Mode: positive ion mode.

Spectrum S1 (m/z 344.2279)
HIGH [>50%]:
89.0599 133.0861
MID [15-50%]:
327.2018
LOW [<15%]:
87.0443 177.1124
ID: Best structure, with high confidence: heptaethylene glycol, OCCOCCOCCOCCOCCOCCOCCO (C14H30O8, [M+NH4]+). Class: Organooxygen compounds. (p = 0.96). It comes off at 123 s.
Possible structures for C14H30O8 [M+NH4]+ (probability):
- heptaethylene glycol, OCCOCCOCCOCCOCCOCCOCCO (96%)
- none of these (4%)
Peak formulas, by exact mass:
- 327.2018 = C14H31O8+ loss of NH3
- 177.1124 = C8H17O4+ (piece *CCOCCOCCOCCO)
- 133.0861 = C6H13O3+ (piece *CCOCCOCCO)
- 89.0599 = C4H9O2+ (piece *CCOCCO)

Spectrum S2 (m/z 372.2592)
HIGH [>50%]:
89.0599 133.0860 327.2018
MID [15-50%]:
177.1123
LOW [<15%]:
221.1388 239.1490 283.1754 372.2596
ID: Ion C16H38NO8+, likely [M+NH4]+ of C16H34O8; structure open. Class: Organooxygen compounds. (p = 0.96). It comes off at 123 s.
Possible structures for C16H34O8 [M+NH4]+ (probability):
- CCOCCOCCOCCOCCOCCOCCOCCO (20%)
- none of these (80%)
Peak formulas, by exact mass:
- 372.2596 = C16H38NO8+ precursor
- 327.2018 = C14H31O8+ loss of C2H7N
- 283.1754 = C12H27O7+ loss of C4H11NO
- 239.1490 = C10H23O6+ loss of C6H15NO2
- 177.1123 = C8H17O4+ loss of C8H21NO4
- 133.0860 = C6H13O3+
- 89.0599 = C4H9O2+

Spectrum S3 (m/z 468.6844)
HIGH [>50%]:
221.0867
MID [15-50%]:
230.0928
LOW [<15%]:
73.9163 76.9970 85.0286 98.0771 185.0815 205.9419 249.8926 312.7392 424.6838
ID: Unassigned. It comes off at 124 s.

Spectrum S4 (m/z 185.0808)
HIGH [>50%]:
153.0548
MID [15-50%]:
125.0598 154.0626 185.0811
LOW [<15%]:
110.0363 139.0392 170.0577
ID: Level 2: 3,4,5-Trimethoxyphenol | C9H12O4 | [M+H]+ | COc1cc(O)cc(OC)c1OC. Belongs to Benzenoids > Phenols. It comes off at 126 s.
Peak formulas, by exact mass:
- 185.0811 = C9H13O4+ precursor
- 154.0626 = C8H10O3+•
- 153.0548 = C8H9O3+ loss of CH4O
- 139.0392 = C7H7O3+ loss of C2H6O
- 125.0598 = C7H9O2+ loss of C2H4O2

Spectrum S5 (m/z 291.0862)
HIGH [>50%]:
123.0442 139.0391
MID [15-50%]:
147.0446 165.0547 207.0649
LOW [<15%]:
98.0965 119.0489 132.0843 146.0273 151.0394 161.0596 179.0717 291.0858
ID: Neutral formula C15H14O6 ([M+H]+); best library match epicatechin, SMILES Oc1cc(O)c2c(c1)OC(c1ccc(O)c(O)c1)C(O)C2. The isomer 3`,4,4`,5,7-Pentahydroxyflavan (Oc1cc(O)c2c(c1)OC(c1ccc(O)c(O)c1)CC2O) fits about as well. Compound class: Flavonoids. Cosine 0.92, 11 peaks. It comes off at 127 s.
Peak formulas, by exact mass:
- 291.0858 = C15H15O6+ precursor
- 207.0649 = C11H11O4+ loss of C4H4O2
- 165.0547 = C9H9O3+ loss of C6H6O3
- 161.0596 = C10H9O2+ loss of C5H6O4
- 151.0394 = C8H7O3+ loss of C7H8O3
- 147.0446 = C9H7O2+ loss of C6H8O4
- 139.0391 = C7H7O3+ loss of C8H8O3
- 123.0442 = C7H7O2+ loss of C8H8O4
- 119.0489 = C8H7O+ loss of C7H8O5

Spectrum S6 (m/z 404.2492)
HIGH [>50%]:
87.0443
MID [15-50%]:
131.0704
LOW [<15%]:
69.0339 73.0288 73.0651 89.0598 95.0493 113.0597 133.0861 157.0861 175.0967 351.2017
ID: The ion is C16H38NO10+. This ion alone may not settle the call. (p = 0.91). It comes off at 131 s.
Peak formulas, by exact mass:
- 351.2017 = C16H31O8+ loss of 2 H2O + NH3
- 175.0967 = C8H15O4+
- 133.0861 = C6H13O3+
- 131.0704 = C6H11O3+
- 113.0597 = C6H9O2+
- 89.0598 = C4H9O2+
- 87.0443 = C4H7O2+
- 73.0288 = C3H5O2+

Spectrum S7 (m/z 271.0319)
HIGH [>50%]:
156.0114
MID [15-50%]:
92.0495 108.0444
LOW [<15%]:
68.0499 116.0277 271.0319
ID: C9H10N4O2S2, seen as [M+H]+. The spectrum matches sulfamethizole, Cc1nnc(NS(=O)(=O)c2ccc(N)cc2)s1 (MSI level 2). Belongs to Benzenoids / Benzene and substituted derivatives. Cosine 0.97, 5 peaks. It comes off at 133 s.
Peak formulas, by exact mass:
- 271.0319 = C9H11N4O2S2+ precursor
- 156.0114 = C6H6NO2S+ (piece *S(=O)(=O)c1ccc(N)cc1)
- 116.0277 = C3H6N3S+ loss of C6H5NO2S
- 108.0444 = C6H6NO+ loss of C3H5N3OS2
- 92.0495 = C6H6N+ (piece *c1ccc(N)cc1)

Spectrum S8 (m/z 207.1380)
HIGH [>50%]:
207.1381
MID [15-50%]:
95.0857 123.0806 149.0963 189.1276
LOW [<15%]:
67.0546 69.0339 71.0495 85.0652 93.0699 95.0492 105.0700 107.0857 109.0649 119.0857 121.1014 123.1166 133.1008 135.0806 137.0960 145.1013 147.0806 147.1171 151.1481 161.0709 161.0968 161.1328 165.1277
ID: The ion is C13H19O2+. (p = 1.00). It comes off at 134 s.
Possible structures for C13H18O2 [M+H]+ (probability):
- 4-Oxo-b-ionone, CC(=O)C=CC1=C(C)C(=O)CCC1(C)C (8%)
- 3,5,5-trimethyl-4-[(E)-3-oxobut-1-enyl]cyclohex-2-en-1-one, CC(=O)C=CC1C(C)=CC(=O)CC1(C)C (5%)
- none of these (87%)
Peak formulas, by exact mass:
- 207.1381 = C13H19O2+ precursor
- 189.1276 = C13H17O+ loss of H2O
- 165.1277 = C11H17O+ loss of C2H2O
- 161.1328 = C12H17+ loss of CH2O2
- 161.0968 = C11H13O+ loss of C2H6O
- 151.1481 = C11H19+ loss of C2O2
- 149.0963 = C10H13O+ loss of C3H6O
- 147.1171 = C11H15+ loss of C2H4O2
- 147.0806 = C10H11O+ loss of C3H8O
- 145.1013 = C11H13+ loss of C2H6O2
- 137.0960 = C9H13O+ loss of C4H6O
- 135.0806 = C9H11O+ loss of C4H8O
- 133.1008 = C10H13+ loss of C3H6O2
- 123.1166 = C9H15+ loss of C4H4O2
- 123.0806 = C8H11O+ loss of C5H8O
- 121.1014 = C9H13+ loss of C4H6O2
- 119.0857 = C9H11+ loss of C4H8O2
- 109.0649 = C7H9O+ loss of C6H10O
- 107.0857 = C8H11+ loss of C5H8O2
- 105.0700 = C8H9+ loss of C5H10O2
- 95.0857 = C7H11+ loss of C6H8O2
- 95.0492 = C6H7O+ loss of C7H12O
- 93.0699 = C7H9+ loss of C6H10O2
- 85.0652 = C5H9O+ loss of C8H10O
- 71.0495 = C4H7O+ loss of C9H12O
- 69.0339 = C4H5O+ loss of C9H14O
- 67.0546 = C5H7+ loss of C8H12O2

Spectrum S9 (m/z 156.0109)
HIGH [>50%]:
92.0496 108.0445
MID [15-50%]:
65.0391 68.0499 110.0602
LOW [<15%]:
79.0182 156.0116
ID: Best structure, with high confidence: Sulfanilic acid, Nc1ccc(S(=O)(=O)O)cc1 (C6H7NO3S, [M+H-H2O]+). Class: Benzene and substituted derivatives. (p = 0.99). It comes off at 135 s.
Possible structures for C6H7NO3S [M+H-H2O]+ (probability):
- Sulfanilic acid, Nc1ccc(S(=O)(=O)O)cc1 (99%)
- none of these (1%)
Peak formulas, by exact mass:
- 156.0116 = C6H6NO2S+ precursor
- 108.0445 = C6H6NO+ loss of OS
- 92.0496 = C6H6N+ (piece *c1ccc(N)cc1)
- 68.0499 = C4H6N+ loss of C2O2S
- 65.0391 = C5H5+ loss of CHNO2S

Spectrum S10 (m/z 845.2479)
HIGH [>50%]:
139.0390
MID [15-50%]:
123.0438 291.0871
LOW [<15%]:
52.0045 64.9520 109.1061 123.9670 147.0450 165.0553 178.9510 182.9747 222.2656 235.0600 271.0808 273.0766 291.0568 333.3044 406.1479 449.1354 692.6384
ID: No annotation. It comes off at 136 s.

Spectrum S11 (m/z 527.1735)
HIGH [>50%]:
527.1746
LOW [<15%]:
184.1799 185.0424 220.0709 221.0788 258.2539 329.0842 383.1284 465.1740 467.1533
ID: Ion C22H32NaO13+, likely [M+Na]+ of C22H32O13; structure open. Class: Saccharolipids. (p = 0.96). It comes off at 137 s.
Possible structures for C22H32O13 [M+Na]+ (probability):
- COc1cc(CCO)cc(OC)c1OC1OC(COC(=O)CC(C)(O)CC(=O)O)C(O)C(O)C1O (in silico) (10%)
- COc1cc(CC(O)CO)ccc1OC1OC(COC(=O)CC(C)(O)CC(=O)O)C(O)C(O)C1O (in silico) (4%)
- none of these (86%)
Peak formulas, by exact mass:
- 527.1746 = C22H32NaO13+ precursor
- 467.1533 = C20H28NaO11+ loss of C2H4O2
- 465.1740 = C21H30NaO10+ loss of CH2O3
- 329.0842 = C12H18NaO9+ loss of C10H14O4
- 221.0788 = C10H14NaO4+
- 220.0709 = C10H13NaO4+•
- 185.0424 = C6H10NaO5+

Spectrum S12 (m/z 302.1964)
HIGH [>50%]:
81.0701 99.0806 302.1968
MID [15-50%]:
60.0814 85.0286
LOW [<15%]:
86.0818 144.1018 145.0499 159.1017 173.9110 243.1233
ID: Ion C15H28NO5+, likely [M+H]+ of C15H27NO5; structure open. (p = 0.94). It comes off at 138 s.
Possible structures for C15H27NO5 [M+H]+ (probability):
- CC1CCCC(CC(=O)OC(CC(=O)[O-])C[N+](C)(C)C)O1 (in silico) (12%)
- CCC1CCC(CC(=O)OC(CC(=O)[O-])C[N+](C)(C)C)O1 (in silico) (3%)
- none of these (85%)
Peak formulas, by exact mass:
- 302.1968 = C15H28NO5+ precursor
- 243.1233 = C12H19O5+ loss of C3H9N
- 159.1017 = C8H15O3+ loss of C7H13NO2
- 145.0499 = C6H9O4+ loss of C9H19NO
- 144.1018 = C7H14NO2+ loss of C8H14O3
- 99.0806 = C6H11O+
- 85.0286 = C4H5O2+
- 81.0701 = C6H9+
- 60.0814 = C3H10N+

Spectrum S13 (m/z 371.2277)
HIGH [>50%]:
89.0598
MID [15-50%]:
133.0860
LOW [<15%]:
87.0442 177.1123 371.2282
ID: The ion is C16H35O9+. Class: Organooxygen compounds. (p = 0.99). It comes off at 139 s.
Peak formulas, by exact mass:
- 371.2282 = C16H35O9+ precursor
- 177.1123 = C8H17O4+ loss of C8H18O5
- 133.0860 = C6H13O3+
- 89.0598 = C4H9O2+

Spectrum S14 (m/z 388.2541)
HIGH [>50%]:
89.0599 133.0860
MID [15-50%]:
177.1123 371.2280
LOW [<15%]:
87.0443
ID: Best structure, with high confidence: Octaethylene glycol, OCCOCCOCCOCCOCCOCCOCCOCCO (C16H34O9, [M+NH4]+). Class: Organooxygen compounds. (p = 0.91). It comes off at 140 s.
Possible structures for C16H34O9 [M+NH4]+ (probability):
- Octaethylene glycol, OCCOCCOCCOCCOCCOCCOCCOCCO (91%)
- none of these (9%)
Peak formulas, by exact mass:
- 371.2280 = C16H35O9+ loss of NH3
- 177.1123 = C8H17O4+ (piece *CCOCCOCCOCCO)
- 133.0860 = C6H13O3+ (piece *CCOCCOCCO)
- 89.0599 = C4H9O2+ (piece *CCOCCO)
- 87.0443 = C4H7O2+

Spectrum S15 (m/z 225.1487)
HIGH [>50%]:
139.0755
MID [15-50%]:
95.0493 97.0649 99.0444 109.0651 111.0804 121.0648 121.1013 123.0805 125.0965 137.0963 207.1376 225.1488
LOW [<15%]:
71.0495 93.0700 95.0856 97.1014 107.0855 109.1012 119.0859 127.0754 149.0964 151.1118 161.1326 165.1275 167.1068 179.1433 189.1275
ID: The ion is C13H21O3+. (p = 1.00). It comes off at 143 s.
Peak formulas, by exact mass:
- 225.1488 = C13H21O3+ precursor
- 207.1376 = C13H19O2+ loss of H2O
- 189.1275 = C13H17O+ loss of 2 H2O
- 179.1433 = C12H19O+ loss of CH2O2
- 167.1068 = C10H15O2+ loss of C3H6O
- 165.1275 = C11H17O+ loss of C2H4O2
- 161.1326 = C12H17+ loss of CH2O2 + H2O
- 151.1118 = C10H15O+ loss of C3H6O2
- 149.0964 = C10H13O+ loss of C3H8O2
- 139.0755 = C8H11O2+ loss of C5H10O
- 137.0963 = C9H13O+ loss of C4H8O2
- 127.0754 = C7H11O2+ loss of C6H10O
- 125.0965 = C8H13O+ loss of C5H8O2
- 123.0805 = C8H11O+ loss of C5H10O2
- 121.1013 = C9H13+ loss of C4H8O3
- 121.0648 = C8H9O+ loss of C5H12O2
- 119.0859 = C9H11+ loss of C4H10O3
- 111.0804 = C7H11O+ loss of C6H10O2
- 109.1012 = C8H13+ loss of C5H8O3
- 109.0651 = C7H9O+ loss of C6H12O2
- 107.0855 = C8H11+ loss of C5H10O3
- 99.0444 = C5H7O2+ loss of C8H14O
- 97.1014 = C7H13+ loss of C6H8O3
- 97.0649 = C6H9O+ loss of C7H12O2
- 95.0856 = C7H11+ loss of C6H10O3
- 95.0493 = C6H7O+ loss of C7H14O2
- 93.0700 = C7H9+ loss of C6H12O3
- 71.0495 = C4H7O+ loss of C9H14O2

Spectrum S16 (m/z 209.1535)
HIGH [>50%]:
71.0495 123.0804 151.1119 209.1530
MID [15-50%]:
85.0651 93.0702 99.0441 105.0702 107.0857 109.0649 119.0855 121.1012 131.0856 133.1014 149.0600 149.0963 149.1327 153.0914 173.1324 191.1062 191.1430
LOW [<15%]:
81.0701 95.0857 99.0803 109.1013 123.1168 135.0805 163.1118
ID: The ion is C13H21O2+. (p = 1.00). It comes off at 144 s.
Peak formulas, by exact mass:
- 209.1530 = C13H21O2+ precursor
- 191.1430 = C13H19O+ loss of H2O
- 173.1324 = C13H17+ loss of 2 H2O
- 163.1118 = C11H15O+ loss of C2H6O
- 153.0914 = C9H13O2+ loss of C4H8
- 151.1119 = C10H15O+ loss of C3H6O
- 149.1327 = C11H17+ loss of C2H4O2
- 149.0963 = C10H13O+ loss of C3H8O
- 135.0805 = C9H11O+ loss of C4H10O
- 133.1014 = C10H13+ loss of C3H8O2
- 131.0856 = C10H11+ loss of C3H10O2
- 123.1168 = C9H15+ loss of C4H6O2
- 123.0804 = C8H11O+ loss of C5H10O
- 121.1012 = C9H13+ loss of C4H8O2
- 119.0855 = C9H11+ loss of C4H10O2
- 109.1013 = C8H13+ loss of C5H8O2
- 109.0649 = C7H9O+ loss of C6H12O
- 107.0857 = C8H11+ loss of C5H10O2
- 105.0702 = C8H9+ loss of C5H12O2
- 99.0803 = C6H11O+ loss of C7H10O
- 99.0441 = C5H7O2+ loss of C8H14
- 95.0857 = C7H11+ loss of C6H10O2
- 93.0702 = C7H9+ loss of C6H12O2
- 85.0651 = C5H9O+ loss of C8H12O
- 81.0701 = C6H9+ loss of C7H12O2
- 71.0495 = C4H7O+ loss of C9H14O

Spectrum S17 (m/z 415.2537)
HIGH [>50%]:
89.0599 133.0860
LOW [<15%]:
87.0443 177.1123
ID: Best structure, with high confidence: Nonaethylene glycol, OCCOCCOCCOCCOCCOCCOCCOCCOCCO (C18H38O10, [M+H]+). Class: Organooxygen compounds. (p = 0.92). It comes off at 146 s.
Possible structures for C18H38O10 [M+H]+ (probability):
- Nonaethylene glycol, OCCOCCOCCOCCOCCOCCOCCOCCOCCO (92%)
- none of these (8%)
Peak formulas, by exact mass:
- 177.1123 = C8H17O4+ (piece *CCOCCOCCOCCO)
- 133.0860 = C6H13O3+ (piece *CCOCCOCCO)
- 89.0599 = C4H9O2+ (piece *CCOCCO)
- 87.0443 = C4H7O2+

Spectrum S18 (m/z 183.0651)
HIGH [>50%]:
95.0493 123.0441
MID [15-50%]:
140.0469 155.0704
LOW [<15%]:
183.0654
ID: C9H10O4, seen as [M+H]+. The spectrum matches Syringaldehyde, COc1cc(C=O)cc(OC)c1O (MSI level 2). Compound class: Benzenoids > Phenols. It comes off at 147 s.
Peak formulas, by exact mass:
- 183.0654 = C9H11O4+ precursor
- 155.0704 = C8H11O3+ loss of CO
- 140.0469 = C7H8O3+•
- 123.0441 = C7H7O2+ loss of C2H4O2
- 95.0493 = C6H7O+ loss of C3H4O3

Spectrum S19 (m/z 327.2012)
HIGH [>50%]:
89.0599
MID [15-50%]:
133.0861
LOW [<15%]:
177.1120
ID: Best structure, with high confidence: heptaethylene glycol, OCCOCCOCCOCCOCCOCCOCCO (C14H30O8, [M+H]+). Class: Organooxygen compounds. (p = 0.98). It comes off at 148 s.
Possible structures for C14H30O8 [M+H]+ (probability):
- heptaethylene glycol, OCCOCCOCCOCCOCCOCCOCCO (98%)
- none of these (2%)
Peak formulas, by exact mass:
- 177.1120 = C8H17O4+ (piece *CCOCCOCCOCCO)
- 133.0861 = C6H13O3+ (piece *CCOCCOCCO)
- 89.0599 = C4H9O2+ (piece *CCOCCO)

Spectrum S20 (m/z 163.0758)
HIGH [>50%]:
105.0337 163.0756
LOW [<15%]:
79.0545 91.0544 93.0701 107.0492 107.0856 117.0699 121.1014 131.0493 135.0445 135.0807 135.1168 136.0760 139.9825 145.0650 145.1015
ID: The ion is C10H11O2+. May be an in-source fragment. (p = 1.00). It comes off at 149 s.
Peak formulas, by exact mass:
- 163.0756 = C10H11O2+ precursor
- 145.0650 = C10H9O+ loss of H2O
- 135.0807 = C9H11O+ loss of CO
- 131.0493 = C9H7O+ loss of CH4O
- 107.0856 = C8H11+ loss of C2O2
- 107.0492 = C7H7O+ loss of C3H4O
- 105.0337 = C7H5O+ loss of C3H6O
- 93.0701 = C7H9+ loss of C3H2O2
- 91.0544 = C7H7+ loss of C3H4O2

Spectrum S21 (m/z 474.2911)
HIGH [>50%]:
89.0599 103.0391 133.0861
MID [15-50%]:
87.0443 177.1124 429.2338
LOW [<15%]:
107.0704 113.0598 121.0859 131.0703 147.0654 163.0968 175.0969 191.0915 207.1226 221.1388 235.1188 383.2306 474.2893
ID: Ion C20H44NO11+, likely [M+NH4]+ of C20H40O11; structure open. (p = 0.98). It comes off at 149 s.
Possible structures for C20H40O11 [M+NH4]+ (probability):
- CCOC(=O)COCCOCCOCCOCCOCCOCCOCCOCCO (in silico) (19%)
- none of these (81%)
Peak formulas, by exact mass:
- 474.2893 = C20H44NO11+ precursor
- 429.2338 = C18H37O11+ loss of C2H7N
- 235.1188 = C10H19O6+
- 191.0915 = C8H15O5+
- 177.1124 = C8H17O4+
- 175.0969 = C8H15O4+
- 147.0654 = C6H11O4+
- 133.0861 = C6H13O3+
- 131.0703 = C6H11O3+
- 121.0859 = C5H13O3+
- 113.0598 = C6H9O2+
- 107.0704 = C4H11O3+
- 103.0391 = C4H7O3+
- 89.0599 = C4H9O2+
- 87.0443 = C4H7O2+

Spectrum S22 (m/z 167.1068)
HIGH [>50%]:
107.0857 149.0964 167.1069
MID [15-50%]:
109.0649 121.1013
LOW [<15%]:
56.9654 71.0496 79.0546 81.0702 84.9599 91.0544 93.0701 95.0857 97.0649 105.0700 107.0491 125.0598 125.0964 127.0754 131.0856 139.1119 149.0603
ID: The ion is C10H15O2+. (p = 1.00). It comes off at 149 s.
Peak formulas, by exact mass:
- 167.1069 = C10H15O2+ precursor
- 149.0964 = C10H13O+ loss of H2O
- 131.0856 = C10H11+ loss of 2 H2O
- 127.0754 = C7H11O2+ loss of C3H4
- 125.0964 = C8H13O+ loss of C2H2O
- 121.1013 = C9H13+ loss of CH2O2
- 109.0649 = C7H9O+ loss of C3H6O
- 107.0857 = C8H11+ loss of C2H4O2
- 105.0700 = C8H9+ loss of C2H6O2
- 97.0649 = C6H9O+ loss of C4H6O
- 93.0701 = C7H9+ loss of C3H6O2
- 81.0702 = C6H9+ loss of C4H6O2
- 79.0546 = C6H7+ loss of C4H8O2
- 71.0496 = C4H7O+ loss of C6H8O

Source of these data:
Species: Homo sapiens
Mass spectrometer: Q Exactive
Study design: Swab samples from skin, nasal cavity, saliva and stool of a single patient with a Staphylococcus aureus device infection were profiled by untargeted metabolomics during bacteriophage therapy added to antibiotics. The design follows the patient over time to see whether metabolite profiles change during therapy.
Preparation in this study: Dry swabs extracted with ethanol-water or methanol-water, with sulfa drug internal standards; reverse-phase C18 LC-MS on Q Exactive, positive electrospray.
Material: feces swab
Time: day 5
Clinical group: Staphylococcus aureus device infection
Extract: ethanol-water (9:1)
Method: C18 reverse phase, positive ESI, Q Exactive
Treatment: bacteriophage therapy with antibiotics
Project: Bacteriophage
Repository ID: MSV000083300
